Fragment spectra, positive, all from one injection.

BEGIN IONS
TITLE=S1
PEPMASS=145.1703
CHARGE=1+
100.1122 100 C6H14N+ loss of C2H7N
121.9665 34
84.9599 20
122.0195 11
101.1157 11
128.0195 10
103.9557 10
123.9647 9
58.0657 9 C3H8N+ loss of C5H13N
72.0811 9 C4H10N+ loss of C4H11N
END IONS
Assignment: C8H21N2+; most likely C8H20N2 as [M+H]+. No structure assigned. Class: Organonitrogen compounds. Estimated probability 0.91. tR 0.1 min.
Ranked candidates for C8H20N2 [M+H]+: N,N'-diethylbutane-1,4-diamine, CCNCCCCNCC, p=0.32; not listed, p=0.68

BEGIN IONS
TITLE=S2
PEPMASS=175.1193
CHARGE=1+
70.0655 100 C4H8N+
175.1193 75 C6H15N4O2+ (precursor)
60.0561 70
116.0709 61 C5H10NO2+ (piece *CCCC(N)C(=O)O)
159.0766 27
130.0979 25 C5H12N3O+ loss of CH3NO
158.0926 21 C6H12N3O2+ loss of NH3
113.0712 17 C5H9N2O+ loss of CH6N2O
112.0871 8 C5H10N3+ loss of CH5NO2
115.0869 7 C5H11N2O+ loss of CH4N2O
END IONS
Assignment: Level 2: Arginine | C6H14N4O2 | [M+H]+ | N=C(N)NCCCC(N)C(=O)O. tR 0.2 min.

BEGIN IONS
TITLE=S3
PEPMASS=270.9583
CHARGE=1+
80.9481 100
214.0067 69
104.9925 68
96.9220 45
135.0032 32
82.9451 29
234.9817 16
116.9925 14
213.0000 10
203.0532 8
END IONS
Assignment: Unassigned. tR 0.3 min.

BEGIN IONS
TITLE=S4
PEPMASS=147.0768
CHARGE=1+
84.0446 100 C4H6NO+ loss of CH5NO2
130.0502 77 C5H8NO3+ loss of NH3
84.0809 12
102.0551 10 C4H8NO2+ loss of CH3NO
101.0711 6 C4H9N2O+ loss of CH2O2
130.0866 5
147.0767 5 C5H11N2O3+ (precursor)
131.0535 4
85.0479 4
104.0707 3
END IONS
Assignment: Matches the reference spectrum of Glutamine. Formula C5H10N2O3, ion [M+H]+, structure N=C(O)CCC(N)C(=O)O. tR 0.3 min.

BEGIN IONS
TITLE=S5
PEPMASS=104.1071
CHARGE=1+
104.1072 100 C5H14NO+ (precursor)
58.0657 22 C3H8N+ dimethyliminium
60.0813 15 C3H10N+ protonated trimethylamine
60.0449 2 C2H6NO+ loss of C3H8
87.0919 1
59.0690 1
61.0111 1
62.0605 1
56.0500 1
END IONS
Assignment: [M]+ of C5H14NO: Choline, C[N+](C)(C)CCO. Class: Organonitrogen compounds. Estimated probability 0.92. tR 0.3 min.
Ranked candidates for C5H14NO [M]+: Choline, C[N+](C)(C)CCO, p=0.92; not listed, p=0.08

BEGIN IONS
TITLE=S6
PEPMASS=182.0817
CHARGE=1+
136.0762 100 C8H10NO+ loss of CH2O2
165.0550 43 C9H9O3+ loss of NH3
123.0444 38 C7H7O2+ loss of C2H5NO
119.0495 23 C8H7O+ loss of CH5NO2
113.9640 23
147.0444 19 C9H7O2+ loss of H2O + NH3
137.0463 11
137.0794 8
125.0212 7
91.0544 7 C7H7+ loss of C2H5NO3
END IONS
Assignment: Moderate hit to Tyrosine, C(N)(Cc1ccc(O)cc1)C(=O)O; C9H11NO3 as [M+H]+. The formula is firmer than the structure. Class: Organic acids and derivatives > Carboxylic acids and derivatives. tR 0.3 min.

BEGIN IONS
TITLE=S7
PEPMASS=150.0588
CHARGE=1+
104.0531 100 C4H10NS+ loss of CH2O2
56.0500 93 C3H6N+ loss of C2H6O2S
133.0322 78 C5H9O2S+ loss of NH3
128.0196 35
61.0111 31 C2H5S+ loss of C3H7NO2
102.0552 27 C4H8NO2+ loss of CH4S
82.9451 19
100.0245 16
120.0035 12
150.0589 11 C5H12NO2S+ (precursor)
END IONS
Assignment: Formula C5H11NO2S, ion [M+H]+. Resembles Methionine (CSCCC(N)C(=O)O) but not peak for peak; possibly an isomer. (Organic acids and derivatives / Carboxylic acids and derivatives). tR 0.3 min.

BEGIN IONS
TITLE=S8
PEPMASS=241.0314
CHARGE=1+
151.9838 100 C3H6NO2S2+ loss of C3H7NO2
120.0117 79 C3H6NO2S+
122.0274 47 C3H8NO2S+
74.0240 36 C2H4NO2+
241.0316 30 C6H13N2O4S2+ (precursor)
80.9482 12
74.0062 11 C2H4NS+
82.9452 8
153.9996 8 C3H8NO2S2+ loss of C3H5NO2
129.0663 6
END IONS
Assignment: C6H12N2O4S2, seen as [M+H]+. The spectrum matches Cystine, NC(CSSCC(N)C(=O)O)C(=O)O (MSI level 2). Regioisomers cannot be ruled out by MS2. Class: Carboxylic acids and derivatives. tR 0.3 min.

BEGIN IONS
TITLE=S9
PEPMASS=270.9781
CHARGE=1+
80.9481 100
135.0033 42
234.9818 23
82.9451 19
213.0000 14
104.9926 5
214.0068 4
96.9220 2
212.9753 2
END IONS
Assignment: No confident match or formula. tR 0.3 min.

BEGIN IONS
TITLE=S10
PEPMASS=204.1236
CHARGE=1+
85.0286 100 C4H5O2+ acylcarnitine marker
204.1236 43 C9H18NO4+ (precursor)
60.0813 17 C3H10N+ protonated trimethylamine
145.0499 15 C6H9O4+ (piece *CC(CC(=O)O)OC(C)=O)
86.0319 4
144.1023 4 C7H14NO2+ loss of C2H4O2
END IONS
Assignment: Acetylcarnitine, C9H18NO4, [M]+, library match (level 2). SMILES C[N+](C)(C)CC(CC(=O)O)OC(C)=O. Class: Lipids and lipid-like molecules > Fatty Acyls. tR 0.3 min.

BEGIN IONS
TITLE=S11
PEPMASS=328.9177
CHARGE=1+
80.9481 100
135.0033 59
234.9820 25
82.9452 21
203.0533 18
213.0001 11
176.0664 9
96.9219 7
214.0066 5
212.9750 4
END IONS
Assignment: Unknown. tR 0.3 min.

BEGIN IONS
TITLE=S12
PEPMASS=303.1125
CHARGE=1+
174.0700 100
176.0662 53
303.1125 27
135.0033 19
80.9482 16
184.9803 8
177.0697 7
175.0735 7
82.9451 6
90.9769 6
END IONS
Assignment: Unknown. tR 0.4 min.

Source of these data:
Organism or sample type: Homo sapiens
Acquired on: Q Exactive
Material: serum
Project: U19 T1000 Serum Untargeted Metabolomics
